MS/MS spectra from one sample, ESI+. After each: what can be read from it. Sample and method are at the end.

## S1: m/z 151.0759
151.0756 999 precursor
123.0806 314 C8H11O+ (loss of CO)
95.0857 192 C7H11+ (loss of C2O2)
67.0547 76 C5H7+ (loss of C4H4O2)
105.0702 39 C8H9+ (loss of CH2O2)
68.9432 26
93.0700 21 C7H9+ (loss of C2H2O2)
83.0857 16
69.0339 16 C4H5O+ (loss of C5H6O)
108.0569 15
81.0700 12 C6H9+ (loss of C3H2O2)
83.0491 11 C5H7O+ (loss of C4H4O)
91.0546 11
55.0548 11 C4H7+ (loss of C5H4O2)
128.0194 10
79.0544 8 C6H7+ (loss of C3H4O2)
133.0653 7 C9H9O+ (loss of H2O)
121.0655 7 C8H9O+ (loss of CH2O)
95.0490 6 C6H7O+ (loss of C3H4O)
68.9354 6
65.0658 5
Result: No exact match. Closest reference: 4-Methylcatechol, Cc1ccc(O)c(O)c1 ([M+H]+ 125.0597), shifted by +26.0157 (+C2H2). Ion C9H11O2+, neutral C9H10O2. Reads as C2H2 more (two carbons and a double bond). Treat the relationship as a lead only. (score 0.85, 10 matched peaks). tR 2.9 min.

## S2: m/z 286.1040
160.0607 999 C6H10NO4+
132.0657 982 C5H10NO3+
286.1037 460 precursor
86.0603 103 C4H8NO+
114.0554 91 C5H8NO2+
88.0394 67 C3H6NO2+
74.0603 57 C3H8NO+
127.0506 51 C5H7N2O2+
102.0552 32
60.0449 31
91.8842 23
104.0706 21
127.9081 15
69.0483 14
Result: Best ion formula, uncertain: C11H16N3O6+. Class: Carboxylic acids and derivatives. Estimated probability 0.77. tR 0.4 min.
Chance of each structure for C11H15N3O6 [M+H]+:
  Cc1ncc(C(=O)O)n1CCN(CC(=O)O)CC(=O)O (in silico): 0.07
  Cc1cn(CCN(CC(=O)O)CC(=O)O)c(=O)[nH]c1=O (in silico): 0.03
  other: 0.90

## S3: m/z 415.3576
415.3575 999 precursor
119.0857 725 C9H11+
81.0702 243 C6H9+
133.1014 196 C10H13+
105.0704 180 C8H9+
147.1171 174 C11H15+
95.0857 170 C7H11+
67.0547 145 C5H7+
397.3478 144 C28H45O+ (loss of H2O)
145.1014 125 C11H13+
109.1014 117 C8H13+
121.1014 117 C9H13+
69.0703 116 C5H9+
161.1331 114 C12H17+
135.0805 103 C9H11O+
93.0699 101 C7H9+
187.1485 95 C14H19+
317.2841 93 C22H37O+ (loss of C6H10O)
83.0858 87 C6H11+
55.0548 82 C4H7+
175.1483 80 C13H19+
159.1167 80 C12H15+
189.1644 77 C14H21+
107.0857 74 C8H11+
240.7974 65
71.0858 64 C5H11+
181.8970 63
91.0542 63 C7H7+
89.8628 61
350.8586 60
63.0203 55
Result: Composition C28H47O2+; not identified further. Estimated probability 0.95. tR 6.4 min.

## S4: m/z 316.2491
85.0286 999 C4H5O2+
316.2482 471 precursor
257.1756 142 C14H25O4+ (loss of C3H9N)
Result: Composition C17H34NO4+; not identified further. Class: Fatty Acyls. Estimated probability 1.00. tR 3.3 min.

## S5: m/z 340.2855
340.2859 999 precursor
298.2744 354 C18H36NO2+ (loss of C2H2O)
60.0450 352 C2H6NO+
280.2645 259 C18H34NO+ (loss of C2H4O2)
69.0704 171 C5H9+
97.1014 138 C7H13+
83.0858 131 C6H11+
81.0700 108 C6H9+
147.1170 94 C11H15+
263.2375 92 C18H31O+ (loss of C2H7NO2)
224.1201 86
193.9145 74
74.0839 74
72.9662 73
91.8814 71
97.0803 68
62.0309 66
Result: Composition C20H38NO3+; not identified further. Estimated probability 1.00. tR 6.1 min.

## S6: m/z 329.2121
187.1121 999 C13H15O+
329.2120 146 precursor
269.1906 105 C19H25O+ (loss of C2H4O2)
213.1282 92 C15H17O+
227.1440 56 C16H19O+
199.1128 54 C14H15O+
171.0808 32
208.8837 23
264.8729 20
105.9950 13
52.9902 12
Result: Composition C21H29O3+; not identified further. Class: Prenol lipids. Estimated probability 1.00. tR 6.0 min.

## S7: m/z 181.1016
181.1013 999 precursor
166.0779 740 C13H10+•
165.0700 281 C13H9+ (loss of CH4)
116.9722 137
179.0853 96
157.9745 66
138.0668 63
179.2171 59
153.0698 58 C12H9+ (loss of C2H4)
139.8373 57
Result: Composition C14H13+; not identified further. Estimated probability 1.00. tR 2.0 min.

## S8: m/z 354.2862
103.0755 999 C5H11O2+
59.0498 181 C3H7O+
87.0444 102 C4H7O2+
163.1337 32
101.0963 31
119.0705 25
89.0602 19
91.8844 19
Result: C17H40NO6+; most likely C17H36O6 as [M+NH4]+. No structure assigned. Class: Organooxygen compounds. Estimated probability 0.95. tR 4.6 min.
Chance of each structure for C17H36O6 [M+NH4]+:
  CCCCOCCOCCOCOCCOCCOCCCC: 0.42
  other: 0.58

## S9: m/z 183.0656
139.0755 999 C8H11O2+ (loss of CO2)
124.0522 355 C7H8O2+•
113.9639 224
155.9747 119
165.0548 108 C9H9O3+ (loss of H2O)
108.0571 101 C7H8O+•
131.9742 96
132.9588 75
183.0657 62 precursor
177.9568 62
159.9693 54
72.9375 52
109.0646 47 C7H9O+ (loss of C2H2O3)
137.0966 40
165.0910 39
141.9590 34
Result: C9H11O4+; most likely C9H10O4 as [M+H]+. No structure assigned. Estimated probability 0.96. tR 2.0 min.
Chance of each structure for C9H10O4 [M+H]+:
  Veratric acid, COc1ccc(C(=O)O)cc1OC: 0.48
  other: 0.52

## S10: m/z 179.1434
179.1433 999 precursor
161.1328 560 C12H17+ (loss of H2O)
155.9748 298
95.0859 217 C7H11+ (loss of C5H8O)
119.0858 198 C9H11+ (loss of C3H8O)
133.1014 193 C10H13+ (loss of C2H6O)
135.1169 186 C10H15+ (loss of C2H4O)
81.0701 182 C6H9+ (loss of C6H10O)
107.0858 113 C8H11+ (loss of C4H8O)
102.9481 112
105.0700 100 C8H9+ (loss of C4H10O)
121.1013 86 C9H13+ (loss of C3H6O)
91.0543 68 C7H7+ (loss of C5H12O)
93.0698 66 C7H9+ (loss of C5H10O)
83.0491 61 C5H7O+ (loss of C7H12)
114.9482 60
137.9637 51
146.9615 47
96.9382 42
67.0548 40 C5H7+
Result: Composition C12H19O+; not identified further. Estimated probability 1.00. tR 3.3 min.

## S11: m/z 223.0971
181.0862 999 C10H13O3+ (loss of C2H2O)
84.9599 143
163.0765 83 C10H11O2+ (loss of C2H4O2)
102.9707 76
97.1269 70
199.1884 64
Result: Composition C12H15O4+; not identified further. Estimated probability 0.97. tR 3.0 min.

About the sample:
Organism or sample type: Homo sapiens
Acquired on: Q Exactive
Study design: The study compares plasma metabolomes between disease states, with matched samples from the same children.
Extract: methanol-water 4:1
Material: blood plasma
Method: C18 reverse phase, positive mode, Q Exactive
Clinical group: Kawasaki disease, acute illness
Project: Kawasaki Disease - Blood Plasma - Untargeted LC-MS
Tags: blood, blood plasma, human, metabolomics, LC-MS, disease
